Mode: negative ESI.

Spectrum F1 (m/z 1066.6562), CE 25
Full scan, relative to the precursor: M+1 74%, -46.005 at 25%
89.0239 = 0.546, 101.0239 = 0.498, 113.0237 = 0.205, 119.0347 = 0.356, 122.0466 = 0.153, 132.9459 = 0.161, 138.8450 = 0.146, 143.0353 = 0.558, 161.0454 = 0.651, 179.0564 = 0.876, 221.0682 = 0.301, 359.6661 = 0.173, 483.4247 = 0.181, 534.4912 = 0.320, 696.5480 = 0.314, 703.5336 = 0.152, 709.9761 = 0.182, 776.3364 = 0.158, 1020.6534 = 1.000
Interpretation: The ion is C53H96NO20-. Likely class: Sphingolipids. Confidence 0.97. tR 7.8 min.
Annotated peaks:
- 89.0239 = C3H5O3-
- 101.0239 = C4H5O3-
- 119.0347 = C4H7O4-
- 122.0466 = C3H8NO4-
- 143.0353 = C6H7O4-
- 161.0454 = C6H9O5-
- 179.0564 = C6H11O6-
- 221.0682 = C8H13O7-
- 1020.6534 = C52H94NO18- (CH2O2 lost)

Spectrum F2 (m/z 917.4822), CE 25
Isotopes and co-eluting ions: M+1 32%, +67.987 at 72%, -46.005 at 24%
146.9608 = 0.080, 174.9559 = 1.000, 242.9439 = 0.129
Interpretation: No annotation. tR 7.8 min.

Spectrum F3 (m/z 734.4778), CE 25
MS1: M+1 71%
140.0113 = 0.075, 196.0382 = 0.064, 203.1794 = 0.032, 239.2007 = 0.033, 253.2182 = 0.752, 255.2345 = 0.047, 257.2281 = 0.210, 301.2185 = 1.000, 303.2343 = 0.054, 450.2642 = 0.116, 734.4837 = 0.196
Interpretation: Level 3: PE 16:1_20:5 | C41H70NO8P | [M-H]-. tR 7.8 min.
Annotated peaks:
- 140.0113 = C2H7NO4P-
- 196.0382 = C5H11NO5P-
- 253.2182 = C16H29O2-
- 255.2345 = C16H31O2-
- 257.2281 = C19H29-
- 301.2185 = C20H29O2-
- 303.2343 = C20H31O2-
- 450.2642 = C21H41NO7P-
- 734.4837 = C41H69NO8P- (precursor)

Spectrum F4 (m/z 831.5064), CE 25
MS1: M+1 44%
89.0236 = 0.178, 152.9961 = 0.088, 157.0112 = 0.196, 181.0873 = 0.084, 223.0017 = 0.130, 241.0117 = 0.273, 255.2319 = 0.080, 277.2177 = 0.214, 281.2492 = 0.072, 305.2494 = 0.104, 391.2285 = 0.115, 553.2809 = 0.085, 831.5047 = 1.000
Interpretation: Ion C43H76O13P-, likely [M-H]- of C43H77O13P; structure open. Likely class: Glycerophospholipids. Confidence 0.97. tR 7.8 min.
Annotated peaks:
- 152.9961 = C3H6O5P-
- 181.0873 = C10H13O3-
- 223.0017 = C6H8O7P-
- 241.0117 = C6H10O8P-
- 277.2177 = C18H29O2-
- 281.2492 = C18H33O2-
- 305.2494 = C20H33O2-
- 391.2285 = C26H31O3-
- 553.2809 = C25H46O11P-
- 831.5047 = C43H76O13P- (precursor)

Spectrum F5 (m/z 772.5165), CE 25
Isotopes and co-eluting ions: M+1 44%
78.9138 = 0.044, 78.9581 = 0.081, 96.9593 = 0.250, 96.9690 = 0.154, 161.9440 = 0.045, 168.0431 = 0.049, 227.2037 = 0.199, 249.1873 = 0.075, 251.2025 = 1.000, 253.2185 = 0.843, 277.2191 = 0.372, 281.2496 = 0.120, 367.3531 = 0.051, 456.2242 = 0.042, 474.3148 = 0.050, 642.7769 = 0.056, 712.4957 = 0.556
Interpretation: Fragments are those of a phosphatidylcholine. Mass fits PC 16:1_16:2, C40H74NO8P, as [M+HCOO]-. tR 7.9 min.
Annotated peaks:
- 96.9690 = H2O4P-
- 168.0431 = C4H11NO4P-
- 249.1873 = C16H25O2-
- 251.2025 = C16H27O2-
- 253.2185 = C16H29O2-
- 277.2191 = C18H29O2-
- 281.2496 = C18H33O2-
- 712.4957 = C39H71NO8P- (C2H4O2 lost)

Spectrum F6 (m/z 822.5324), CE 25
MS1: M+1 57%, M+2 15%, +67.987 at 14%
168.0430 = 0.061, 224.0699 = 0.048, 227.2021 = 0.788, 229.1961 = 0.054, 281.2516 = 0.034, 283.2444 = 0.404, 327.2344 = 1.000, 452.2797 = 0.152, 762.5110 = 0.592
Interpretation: phosphatidylcholine; PC 14:0_22:6; C44H76NO8P; [M+HCOO]-. Double-bond positions are not determined. tR 7.9 min.
Annotated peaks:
- 168.0430 = C4H11NO4P-
- 224.0699 = C7H15NO5P-
- 227.2021 = C14H27O2-
- 229.1961 = C17H25-
- 283.2444 = C21H31-
- 327.2344 = C22H31O2-
- 452.2797 = C21H43NO7P-
- 762.5110 = C43H73NO8P- (C2H4O2 lost)

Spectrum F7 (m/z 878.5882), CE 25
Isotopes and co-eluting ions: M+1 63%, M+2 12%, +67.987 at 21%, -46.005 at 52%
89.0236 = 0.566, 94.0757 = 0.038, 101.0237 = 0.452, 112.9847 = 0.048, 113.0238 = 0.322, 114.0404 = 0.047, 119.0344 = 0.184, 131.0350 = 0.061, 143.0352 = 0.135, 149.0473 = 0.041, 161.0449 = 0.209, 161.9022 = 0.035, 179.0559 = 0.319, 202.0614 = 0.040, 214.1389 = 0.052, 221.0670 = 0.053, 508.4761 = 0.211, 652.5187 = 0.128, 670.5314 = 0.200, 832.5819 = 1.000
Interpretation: The ion is C45H84NO15-. Likely class: Sphingolipids. Confidence 0.97. tR 7.9 min.
Annotated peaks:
- 113.0238 = C5H5O3-
- 119.0344 = C4H7O4-
- 131.0350 = C5H7O4-
- 143.0352 = C6H7O4-
- 179.0559 = C6H11O6-
- 221.0670 = C8H13O7-
- 508.4761 = C32H62NO3-
- 652.5187 = C38H70NO7-
- 832.5819 = C44H82NO13- (CH2O2 lost)

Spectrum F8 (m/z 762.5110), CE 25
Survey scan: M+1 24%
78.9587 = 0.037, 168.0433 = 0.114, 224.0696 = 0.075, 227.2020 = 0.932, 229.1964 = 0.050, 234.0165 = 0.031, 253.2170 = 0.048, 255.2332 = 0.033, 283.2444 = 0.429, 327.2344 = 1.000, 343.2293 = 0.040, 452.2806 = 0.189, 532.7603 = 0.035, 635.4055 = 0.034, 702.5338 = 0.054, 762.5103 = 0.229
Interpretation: Ion C43H73NO8P-, likely [M-H]- of C43H74NO8P; structure open. Likely class: Glycerophospholipids. Confidence 1.00. tR 7.9 min.
Structure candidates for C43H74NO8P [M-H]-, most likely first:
- CCC=CCC=CCC=CCC=CCC=CCC=CCCC(=O)OC(COC(=O)CCCCCCCCCCCCC)COP(=O)(O)OCCN(C)C 17%
- CCC=CCC=CCC=CCC=CCC=CCC=CCCC(=O)OCC(COP(=O)(O)OCCN(C)C)OC(=O)CCCCCCCCCCCCC 15%
- none of these 68%
Annotated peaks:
- 168.0433 = C4H11NO4P-
- 224.0696 = C7H15NO5P-
- 227.2020 = C14H27O2-
- 229.1964 = C17H25-
- 283.2444 = C21H31-
- 327.2344 = C22H31O2-
- 343.2293 = C22H31O3-
- 452.2806 = C21H43NO7P-
- 762.5103 = C43H73NO8P- (precursor)

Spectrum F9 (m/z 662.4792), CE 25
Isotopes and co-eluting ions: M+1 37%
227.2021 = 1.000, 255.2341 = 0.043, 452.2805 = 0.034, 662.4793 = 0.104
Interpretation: The ion is C35H69NO8P-. Likely class: Glycerophospholipids. Confidence 1.00. tR 7.9 min.
Annotated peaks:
- 227.2021 = C14H27O2-
- 255.2341 = C16H31O2-
- 662.4793 = C35H69NO8P- (precursor)

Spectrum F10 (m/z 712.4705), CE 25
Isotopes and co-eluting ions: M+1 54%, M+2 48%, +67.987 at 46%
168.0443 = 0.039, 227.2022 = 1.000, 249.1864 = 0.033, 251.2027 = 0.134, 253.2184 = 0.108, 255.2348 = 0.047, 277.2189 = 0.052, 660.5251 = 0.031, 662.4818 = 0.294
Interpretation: Lipid PC 28:0 (C36H72NO8P, [M+Cl]-); chains and positions are not fixed. Confidence 0.97. tR 7.9 min.
Annotated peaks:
- 227.2022 = C14H27O2-
- 251.2027 = C16H27O2-
- 253.2184 = C16H29O2-
- 277.2189 = C18H29O2-

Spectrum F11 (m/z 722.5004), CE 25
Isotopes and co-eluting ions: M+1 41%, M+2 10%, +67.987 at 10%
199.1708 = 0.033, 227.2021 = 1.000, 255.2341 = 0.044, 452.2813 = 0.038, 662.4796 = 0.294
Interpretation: Head-group and chain ions give phosphatidylcholine: PC 14:0_14:0, C36H72NO8P, [M+HCOO]-. tR 7.9 min.
Annotated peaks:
- 227.2021 = C14H27O2-
- 255.2341 = C16H31O2-
- 662.4796 = C35H69NO8P- (C2H4O2 lost)

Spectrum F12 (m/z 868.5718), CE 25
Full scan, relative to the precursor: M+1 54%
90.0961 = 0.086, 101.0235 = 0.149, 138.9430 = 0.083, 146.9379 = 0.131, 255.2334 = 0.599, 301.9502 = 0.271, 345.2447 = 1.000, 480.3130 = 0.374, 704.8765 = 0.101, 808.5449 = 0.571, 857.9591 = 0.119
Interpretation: Unassigned. tR 8.0 min.

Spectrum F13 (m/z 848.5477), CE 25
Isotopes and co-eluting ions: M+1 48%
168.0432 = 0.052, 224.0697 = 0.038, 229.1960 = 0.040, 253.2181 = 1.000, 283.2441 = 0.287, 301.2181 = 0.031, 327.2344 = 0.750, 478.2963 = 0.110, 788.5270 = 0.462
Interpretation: PC 16:1_22:6, C46H78NO8P, [M+HCOO]-; phosphatidylcholine by its class-specific fragments. tR 8.0 min.
Annotated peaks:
- 168.0432 = C4H11NO4P-
- 253.2181 = C16H29O2-
- 283.2441 = C21H31-
- 327.2344 = C22H31O2-
- 478.2963 = C23H45NO7P-
- 788.5270 = C45H75NO8P- (C2H4O2 lost)

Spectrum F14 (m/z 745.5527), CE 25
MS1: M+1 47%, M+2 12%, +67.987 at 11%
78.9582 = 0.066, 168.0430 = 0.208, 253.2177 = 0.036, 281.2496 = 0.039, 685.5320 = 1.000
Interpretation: sphingomyelin; SM 34:2;O2; C39H77N2O6P; [M+HCOO]-. tR 8.0 min.
Annotated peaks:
- 168.0430 = C4H11NO4P-
- 685.5320 = C38H74N2O6P- (C2H4O2 lost)

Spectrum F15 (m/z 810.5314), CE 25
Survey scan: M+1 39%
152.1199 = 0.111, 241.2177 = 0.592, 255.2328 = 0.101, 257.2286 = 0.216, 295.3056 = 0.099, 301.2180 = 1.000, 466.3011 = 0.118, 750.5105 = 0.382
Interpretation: PC 15:0_20:5, C43H76NO8P, [M+HCOO]-; phosphatidylcholine by its class-specific fragments. tR 8.0 min.
Annotated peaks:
- 241.2177 = C15H29O2-
- 255.2328 = C16H31O2-
- 257.2286 = C19H29-
- 301.2180 = C20H29O2-
- 750.5105 = C42H73NO8P- (C2H4O2 lost)

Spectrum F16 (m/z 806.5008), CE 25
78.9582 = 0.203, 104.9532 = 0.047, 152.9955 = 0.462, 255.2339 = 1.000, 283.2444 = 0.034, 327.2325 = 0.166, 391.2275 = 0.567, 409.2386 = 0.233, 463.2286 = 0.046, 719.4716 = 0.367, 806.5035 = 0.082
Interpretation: PS 16:0_22:6, C44H74NO10P, [M-H]-; phosphatidylserine by its class-specific fragments. tR 8.0 min.
Annotated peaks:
- 152.9955 = C3H6O5P-
- 255.2339 = C16H31O2-
- 327.2325 = C15H36O5P-
- 391.2275 = C19H36O6P-
- 409.2386 = C26H33O4-
- 806.5035 = C44H73NO10P- (precursor)

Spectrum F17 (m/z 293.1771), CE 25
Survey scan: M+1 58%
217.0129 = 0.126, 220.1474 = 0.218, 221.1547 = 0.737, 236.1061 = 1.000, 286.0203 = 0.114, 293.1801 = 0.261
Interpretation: Not annotated. tR 8.0 min.

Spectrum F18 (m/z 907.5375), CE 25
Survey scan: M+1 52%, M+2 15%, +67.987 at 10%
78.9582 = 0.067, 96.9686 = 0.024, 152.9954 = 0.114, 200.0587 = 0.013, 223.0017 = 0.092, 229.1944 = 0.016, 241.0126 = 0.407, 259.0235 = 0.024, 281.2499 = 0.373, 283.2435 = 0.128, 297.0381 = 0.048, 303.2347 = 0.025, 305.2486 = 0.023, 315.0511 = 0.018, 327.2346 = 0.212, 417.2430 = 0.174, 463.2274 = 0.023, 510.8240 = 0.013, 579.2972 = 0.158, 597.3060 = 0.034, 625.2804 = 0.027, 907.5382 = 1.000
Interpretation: [M-H]- of PI 18:1_22:6, C49H81O13P (rule-based lipid annotation). tR 8.0 min.
Annotated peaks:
- 152.9954 = C3H6O5P-
- 223.0017 = C6H8O7P-
- 241.0126 = C6H10O8P-
- 259.0235 = C6H12O9P-
- 281.2499 = C18H33O2-
- 283.2435 = C21H31-
- 297.0381 = C9H14O9P-
- 303.2347 = C20H31O2-
- 305.2486 = C20H33O2-
- 315.0511 = C16H11O7-
- 327.2346 = C22H31O2-
- 417.2430 = C21H38O6P-
- 463.2274 = C25H36O6P-
- 579.2972 = C27H48O11P-
- 597.3060 = C27H50O12P-
- 625.2804 = C31H46O11P-
- 907.5382 = C49H80O13P- (precursor)

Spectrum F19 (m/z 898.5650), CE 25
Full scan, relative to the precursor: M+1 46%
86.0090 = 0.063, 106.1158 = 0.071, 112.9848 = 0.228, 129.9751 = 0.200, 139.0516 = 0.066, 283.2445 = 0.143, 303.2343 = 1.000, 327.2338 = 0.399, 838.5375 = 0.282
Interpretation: phosphatidylcholine; PC 20:4_22:6; C50H80NO8P; [M+HCOO]-. tR 8.1 min.
Annotated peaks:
- 283.2445 = C21H31-
- 303.2343 = C20H31O2-
- 327.2338 = C22H31O2-

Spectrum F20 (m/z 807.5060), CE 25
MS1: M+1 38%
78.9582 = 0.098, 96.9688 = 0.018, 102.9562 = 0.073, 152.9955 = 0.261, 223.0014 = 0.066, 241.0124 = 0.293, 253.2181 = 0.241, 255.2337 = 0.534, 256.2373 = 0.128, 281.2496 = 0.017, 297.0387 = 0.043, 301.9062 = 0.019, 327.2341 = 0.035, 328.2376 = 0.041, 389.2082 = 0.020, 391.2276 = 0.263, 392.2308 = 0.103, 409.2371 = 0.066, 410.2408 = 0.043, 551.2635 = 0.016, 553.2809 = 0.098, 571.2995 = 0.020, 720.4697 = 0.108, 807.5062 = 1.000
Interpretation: phosphatidylinositol; PI 16:0_16:1; C41H77O13P; [M-H]-. tR 8.1 min.
Annotated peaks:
- 152.9955 = C3H6O5P-
- 223.0014 = C6H8O7P-
- 241.0124 = C6H10O8P-
- 253.2181 = C16H29O2-
- 255.2337 = C16H31O2-
- 297.0387 = C9H14O9P-
- 327.2341 = C22H31O2-
- 391.2276 = C19H36O6P-
- 409.2371 = C19H38O7P-
- 553.2809 = C25H46O11P-
- 807.5062 = C41H76O13P- (precursor)

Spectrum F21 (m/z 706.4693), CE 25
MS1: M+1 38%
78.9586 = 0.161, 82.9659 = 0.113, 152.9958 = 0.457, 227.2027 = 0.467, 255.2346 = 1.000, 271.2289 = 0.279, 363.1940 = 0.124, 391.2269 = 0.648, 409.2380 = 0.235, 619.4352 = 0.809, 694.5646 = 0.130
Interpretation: [M-H]- of PS 14:0_16:0, C36H70NO10P (rule-based lipid annotation). tR 8.2 min.
Annotated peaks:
- 78.9586 = O3P-
- 152.9958 = C3H6O5P-
- 227.2027 = C14H27O2-
- 255.2346 = C16H31O2-
- 271.2289 = C16H31O3-
- 391.2269 = C19H36O6P-
- 409.2380 = C19H38O7P-
- 619.4352 = C33H64O8P- (C3H5NO2 lost)

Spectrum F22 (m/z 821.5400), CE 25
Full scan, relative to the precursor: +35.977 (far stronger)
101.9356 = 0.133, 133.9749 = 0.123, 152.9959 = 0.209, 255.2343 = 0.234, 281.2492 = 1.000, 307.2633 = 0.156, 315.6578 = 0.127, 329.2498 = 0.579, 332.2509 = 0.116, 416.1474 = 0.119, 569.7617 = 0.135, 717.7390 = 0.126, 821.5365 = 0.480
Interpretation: Level 3: PG 18:1_22:5 | C46H79O10P | [M-H]-. Chain lengths come from the fragments; sn-positions and double-bond positions are open. tR 8.2 min.
Annotated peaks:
- 152.9959 = C3H6O5P-
- 255.2343 = C16H31O2-
- 281.2492 = C18H33O2-
- 329.2498 = C22H33O2-
- 821.5365 = C46H78O10P- (precursor)

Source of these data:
Organism or sample type: Homo sapiens
Instrument: ABI Sciex 6600 TripleTOF
Preparation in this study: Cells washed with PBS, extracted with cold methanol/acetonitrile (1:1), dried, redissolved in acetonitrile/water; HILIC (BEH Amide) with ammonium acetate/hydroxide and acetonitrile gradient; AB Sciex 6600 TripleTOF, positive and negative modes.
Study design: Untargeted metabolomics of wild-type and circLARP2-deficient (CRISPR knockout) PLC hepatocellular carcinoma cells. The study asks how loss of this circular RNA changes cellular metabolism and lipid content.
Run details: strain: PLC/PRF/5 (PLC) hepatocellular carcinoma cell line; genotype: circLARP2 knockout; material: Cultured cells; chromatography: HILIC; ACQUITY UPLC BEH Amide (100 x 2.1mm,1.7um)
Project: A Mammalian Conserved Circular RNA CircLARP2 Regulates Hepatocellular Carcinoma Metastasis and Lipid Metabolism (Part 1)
